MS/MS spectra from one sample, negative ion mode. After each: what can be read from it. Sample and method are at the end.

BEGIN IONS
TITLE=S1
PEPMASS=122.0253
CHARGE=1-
66.035 35 C4H4N- loss of C2O2
94.030 100 C5H4NO- loss of CO
122.025 90 precursor
END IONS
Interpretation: C6H4NO2-; most likely C6H5NO2 as [M-H]-. No structure assigned. It comes off at 10.6 min. CE 40.
Structure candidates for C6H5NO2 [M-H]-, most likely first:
1H-pyrrole-2,5-dicarbaldehyde, O=Cc1ccc(C=O)[nH]1 (8%)
1H-pyrrole-2,4-dicarbaldehyde, O=Cc1c[nH]c(C=O)c1 (5%)
not listed (87%)

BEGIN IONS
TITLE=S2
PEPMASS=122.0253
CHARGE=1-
66.035 37 C4H4N- loss of C2O2
94.030 100 C5H4NO- loss of CO
98.963 13
122.025 95 precursor
END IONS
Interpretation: C6H4NO2-; most likely C6H5NO2 as [M-H]-. No structure assigned. It comes off at 10.7 min. CE 40.
Structure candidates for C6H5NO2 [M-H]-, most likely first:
3-Hydroxyisonicotinaldehyde, O=Cc1ccncc1O (7%)
2-methylpyridine-3,4-dione, CC1=NC=CC(=O)C1=O (4%)
not listed (89%)

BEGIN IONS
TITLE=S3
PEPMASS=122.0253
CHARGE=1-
66.035 38 C4H4N- loss of C2O2
82.001 15
94.030 97 C5H4NO- loss of CO
122.025 100 precursor
END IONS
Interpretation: C6H4NO2-; most likely C6H5NO2 as [M-H]-. No structure assigned. It comes off at 12.1 min. CE 40.
Structure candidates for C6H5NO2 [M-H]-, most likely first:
1-ethenylpyrrole-2,3-dione, C=CN1C=CC(=O)C1=O (6%)
2-methylpyridine-3,4-dione, CC1=NC=CC(=O)C1=O (5%)
not listed (89%)

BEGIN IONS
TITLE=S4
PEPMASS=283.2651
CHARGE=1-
80.970 1
105.017 1
139.018 1
149.130 1
239.203 3 C15H27O2- loss of C3H8
283.265 100 precursor
END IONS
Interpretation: Ion formula C18H35O2-; adduct and structure open. It comes off at 12.7 min. CE 40.

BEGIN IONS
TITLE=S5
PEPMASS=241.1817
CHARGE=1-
57.035 13 C3H5O-
59.014 66 C2H3O2-
71.014 7 C3H3O2-
82.951 5
116.929 8
128.841 5
140.931 26
141.929 38
142.926 17
169.161 20 C11H21O- loss of C3H4O2
198.955 7
241.182 100 precursor
END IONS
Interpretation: Ion formula C14H25O3-; adduct and structure open. Class: Fatty Acyls. It comes off at 13.0 min. CE 40.

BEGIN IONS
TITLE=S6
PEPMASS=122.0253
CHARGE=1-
66.035 25 C4H4N- loss of C2O2
94.030 100 C5H4NO- loss of CO
109.128 17
122.025 93 precursor
END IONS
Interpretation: C6H4NO2-; most likely C6H5NO2 as [M-H]-. No structure assigned. It comes off at 13.1 min. CE 40.

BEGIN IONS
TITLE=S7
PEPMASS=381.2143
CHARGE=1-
59.014 100 C2H3O2-
76.970 3
303.182 3
321.193 12 C15H29O7- loss of C2H4O2
END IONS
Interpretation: Level 4: C17H33O9-. It comes off at 13.6 min. CE 40.

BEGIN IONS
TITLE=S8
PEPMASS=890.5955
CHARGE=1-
234.875 36
281.250 73 C18H33O2-
302.309 37
327.234 57 C22H31O2-
509.980 36
816.557 100 C47H79NO8P- loss of C3H6O2
END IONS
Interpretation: phosphatidylcholine; PC 18:1_22:6; C48H82NO8P; [M+CH3COO]-. It comes off at 13.7 min. CE 40.

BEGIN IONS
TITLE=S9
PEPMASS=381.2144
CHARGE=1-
59.014 100 C2H3O2-
76.970 3
303.183 3
321.193 12 C15H29O7- loss of C2H4O2
END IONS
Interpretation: The ion is best explained as C17H33O9-. It comes off at 13.8 min. CE 40.

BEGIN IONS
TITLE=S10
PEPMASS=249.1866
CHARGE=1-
99.083 5
160.090 15 C11H12O-•
219.176 30 C15H23O- loss of CH2O
235.171 34 C15H23O2- loss of CH2
249.187 100 precursor
END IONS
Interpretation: C16H25O2-; most likely C16H26O2 as [M-H]-. No structure assigned. It comes off at 13.8 min. CE 40.
Structure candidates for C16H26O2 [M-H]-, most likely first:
2,6-ditert-butyl-4-(methoxymethyl)phenol, COCc1cc(C(C)(C)C)c(O)c(C(C)(C)C)c1 (24%)
4-(methoxymethyl)-2,6-bis(2-methylpropyl)phenol, COCc1cc(CC(C)C)c(O)c(CC(C)C)c1 (6%)
Cc1cc(C(C)(C)CC(C)(C)C)cc(CO)c1O (6%)
2,6-di(butan-2-yl)-4-(methoxymethyl)phenol, CCC(C)c1cc(COC)cc(C(C)CC)c1O (4%)
not listed (60%)

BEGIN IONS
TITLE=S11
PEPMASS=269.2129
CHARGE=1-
57.035 5 C3H5O-
59.014 87 C2H3O2-
82.994 4
98.882 4
197.191 10 C13H25O- loss of C3H4O2
224.276 4
269.213 100 precursor
END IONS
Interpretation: Ion formula C16H29O3-; adduct and structure open. It comes off at 13.8 min. CE 40.

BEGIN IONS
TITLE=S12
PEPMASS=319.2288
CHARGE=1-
57.035 8 C3H5O-
59.014 60 C2H3O2-
69.035 5 C4H5O-
71.014 7 C3H3O2-
115.040 100 C5H7O3-
116.929 11
117.929 3
118.927 4
131.152 3
142.926 6
174.024 4
203.181 21 C15H23-
257.228 33 C19H29- loss of CH2O3
301.218 39 C20H29O2- loss of H2O
302.283 12
319.228 59 precursor
END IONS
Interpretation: FA 20:4;O, C20H32O3, [M-H]- (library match). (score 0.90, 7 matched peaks). It comes off at 13.8 min. CE 40.

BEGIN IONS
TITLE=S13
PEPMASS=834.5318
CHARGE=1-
68.894 20
78.959 53 O3P-
152.996 61 C3H6O5P-
224.771 23
264.200 25
283.265 100 C18H35O2-
302.283 86
419.257 63 C21H40O6P-
END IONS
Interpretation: C46H77NO10P-; most likely C46H78NO10P as [M-H]-. No structure assigned. Class: Glycerophospholipids. It comes off at 13.9 min. CE 40.

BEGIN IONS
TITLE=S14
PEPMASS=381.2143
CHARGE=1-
59.014 100 C2H3O2-
76.970 3
303.181 4
321.193 12 C15H29O7- loss of C2H4O2
END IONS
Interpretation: The ion is best explained as C17H33O9-. It comes off at 13.9 min. CE 40.

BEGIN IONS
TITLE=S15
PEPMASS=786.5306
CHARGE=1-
55.045 20
63.999 20
78.959 50 O3P-
152.996 46 C3H6O5P-
281.248 100
302.285 84
417.242 52 C21H38O6P-
555.697 25
699.498 57 C39H72O8P- loss of C3H5NO2
745.676 23
754.853 24
END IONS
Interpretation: Lipid: PS 18:1_18:1 (C42H78NO10P, [M-H]-). It comes off at 14.0 min. CE 40.

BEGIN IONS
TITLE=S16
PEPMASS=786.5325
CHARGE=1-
69.011 22
78.959 78 O3P-
120.034 24
152.996 75 C3H6O5P-
281.250 100 C18H33O2-
311.341 25
340.263 24 C16H39NO4P-
417.242 57 C21H38O6P-
454.676 26
686.539 29 C42H72NO6- loss of H5O4P
699.497 44 C39H72O8P- loss of C3H5NO2
END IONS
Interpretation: Fragments are those of a phosphatidylserine. Mass fits PS 18:1_18:1, C42H78NO10P, as [M-H]-. It comes off at 14.0 min. CE 40.

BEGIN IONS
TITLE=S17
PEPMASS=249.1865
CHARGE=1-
51.002 8
96.009 9
101.131 11
160.091 13 C11H12O-•
219.176 29 C15H23O- loss of CH2O
235.171 39 C15H23O2- loss of CH2
249.187 100 precursor
END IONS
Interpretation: C16H25O2-; most likely C16H26O2 as [M-H]-. No structure assigned. Class: Benzene and substituted derivatives. It comes off at 14.0 min. CE 40.
Structure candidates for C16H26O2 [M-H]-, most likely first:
2,6-ditert-butyl-4-(methoxymethyl)phenol, COCc1cc(C(C)(C)C)c(O)c(C(C)(C)C)c1 (23%)
4-(methoxymethyl)-2,6-bis(2-methylpropyl)phenol, COCc1cc(CC(C)C)c(O)c(CC(C)C)c1 (6%)
Cc1cc(C(C)(C)CC(C)(C)C)cc(CO)c1O (6%)
2,6-di(butan-2-yl)-4-(methoxymethyl)phenol, CCC(C)c1cc(COC)cc(C(C)CC)c1O (4%)
not listed (61%)

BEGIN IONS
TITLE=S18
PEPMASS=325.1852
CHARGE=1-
155.145 1 C10H19O-
173.049 1
183.013 23 C8H7O3S-
197.028 26 C9H9O3S-
211.044 2 C10H11O3S-
216.008 1
225.058 1
302.288 3
307.160 9
325.185 100 precursor
END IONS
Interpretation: C18H29O3S-; most likely C18H30O3S as [M-H]-. No structure assigned. It comes off at 14.0 min. CE 40.
Structure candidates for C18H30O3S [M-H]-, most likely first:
4-dodecan-3-ylbenzenesulfonic acid, CCCCCCCCCC(CC)c1ccc(S(=O)(=O)O)cc1 (28%)
not listed (72%)

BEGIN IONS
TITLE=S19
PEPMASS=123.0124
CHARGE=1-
60.975 27 CHOS- loss of C2H6O2
76.970 15 CHO2S- loss of C2H6O
85.022 10
90.986 18 C2H3O2S- loss of CH4O
94.981 7 CH3O3S- loss of C2H4
108.997 100 C2H5O3S- loss of CH2
END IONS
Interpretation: Tentative composition C3H7O3S-. It comes off at 14.1 min. CE 40.

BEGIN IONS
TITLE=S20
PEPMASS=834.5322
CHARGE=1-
73.073 16
78.875 14
78.959 59 O3P-
152.997 60 C3H6O5P-
283.265 100 C18H35O2-
419.257 83
437.263 18
747.494 58
END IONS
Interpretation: C46H77NO10P-; most likely C46H78NO10P as [M-H]-. No structure assigned. Class: Glycerophospholipids. It comes off at 14.1 min. CE 40.

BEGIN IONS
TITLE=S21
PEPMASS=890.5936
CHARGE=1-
78.959 27 O3P-
281.249 100 C18H33O2-
283.243 25
302.278 22
327.233 79 C22H31O2-
816.547 58
END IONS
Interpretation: C50H85NO10P-; most likely C48H82NO8P as [M+CH3COO]-. No structure assigned. Class: Glycerophospholipids. It comes off at 14.1 min. CE 40.

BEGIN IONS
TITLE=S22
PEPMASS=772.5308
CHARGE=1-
76.909 15
78.959 50 O3P-
100.091 14
213.834 15
283.243 33 C21H31-
302.276 21
302.310 24
327.233 100 C22H31O2-
380.966 14
462.302 20
772.526 37 precursor
END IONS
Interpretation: C45H75NO7P-; most likely C45H76NO7P as [M-H]-. No structure assigned. Class: Glycerophospholipids. It comes off at 14.1 min. CE 40.

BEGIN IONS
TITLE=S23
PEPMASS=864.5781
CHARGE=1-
255.233 100 C16H31O2-
302.274 68
302.309 41
327.233 61 C22H31O2-
723.378 37
790.538 57
END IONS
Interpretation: Level 3: PC 16:0_22:6 | C46H80NO8P | [M+CH3COO]-. It comes off at 14.1 min. CE 40.

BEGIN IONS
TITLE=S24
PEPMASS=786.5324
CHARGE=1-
68.056 14
78.959 74 O3P-
152.996 46 C3H6O5P-
281.249 100 C18H33O2-
302.277 28
302.310 17
358.235 14
417.243 40 C21H38O6P-
699.494 41
END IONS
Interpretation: C42H77NO10P-; most likely C42H78NO10P as [M-H]-. No structure assigned. It comes off at 14.2 min. CE 40.

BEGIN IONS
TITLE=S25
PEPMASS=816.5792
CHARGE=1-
59.014 35 C2H3O2-
204.007 19 C6H7NO5P-
239.280 17
253.219 78 C16H29O2-
281.250 100 C18H33O2-
335.119 20
641.058 20
742.531 39
END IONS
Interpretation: C44H83NO10P-; most likely C42H80NO8P as [M+CH3COO]-. No structure assigned. Class: Glycerophospholipids. It comes off at 14.2 min. CE 40.

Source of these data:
Organism or sample type: Mus musculus
Acquired on: Thermo Q Exactive HF hybrid Orbitrap
Study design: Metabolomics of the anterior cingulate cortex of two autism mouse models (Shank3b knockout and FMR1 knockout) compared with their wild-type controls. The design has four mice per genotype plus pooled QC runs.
Genotype: Shank3b knockout
Material: anterior cingulate cortex
This injection: chromatography: Reversed phase; Thermo Hypersil GOLD aQ (100 x 2.1mm,1.9um)
Title: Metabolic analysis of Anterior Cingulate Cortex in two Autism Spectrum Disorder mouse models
